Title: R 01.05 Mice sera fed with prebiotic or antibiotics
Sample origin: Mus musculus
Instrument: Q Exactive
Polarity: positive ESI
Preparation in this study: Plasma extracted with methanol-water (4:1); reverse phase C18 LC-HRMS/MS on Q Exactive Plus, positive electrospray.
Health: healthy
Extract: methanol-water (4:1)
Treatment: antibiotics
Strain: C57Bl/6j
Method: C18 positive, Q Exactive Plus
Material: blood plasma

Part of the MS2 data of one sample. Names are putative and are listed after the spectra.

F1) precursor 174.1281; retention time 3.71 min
strong (>30%): 174.1281 [precursor]
medium (5-30%): 53.9401 118.0657 [C8H8N+ (C4H8 lost)] 132.0813 [C9H10N+ (C3H6 lost)] 159.1044 [C11H13N+•]
weak (<5%): 55.8914 82.0742 133.0080 144.0816 [C10H10N+ (C2H6 lost)] 145.0892 [C10H11N+•] 151.9402
F2) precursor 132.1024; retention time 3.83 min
strong (>30%): 86.0972 [C5H12N+ (CH2O2 lost)]
medium (5-30%): 58.0660 [C3H8N+ (C3H6O2 lost)] 86.0610 [C4H8NO+ (C2H6O lost)] 88.0225 90.9041
F3) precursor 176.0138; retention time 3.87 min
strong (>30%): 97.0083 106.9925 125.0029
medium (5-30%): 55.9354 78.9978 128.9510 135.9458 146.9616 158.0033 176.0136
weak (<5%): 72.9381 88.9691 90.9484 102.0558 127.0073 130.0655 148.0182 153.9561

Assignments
F1 (174.1281): The ion is C12H16N+.
Possible structures for C12H15N [M+H]+ (probability): 2,2,4-Trimethyl-1,2-dihydroquinoline, CC1=CC(C)(C)Nc2ccccc21, p=0.32 | not listed, p=0.68
F2 (132.1024): C6H14NO2+; most likely C6H13NO2 as [M+H]+. No structure assigned.
Possible structures for C6H13NO2 [M+H]+ (probability): Leucine, CC(C)CC(N)C(=O)O, p=0.35 | Isoleucine, CCC(C)C(N)C(=O)O, p=0.05 | not listed, p=0.60
F3 (176.0138): Not annotated.
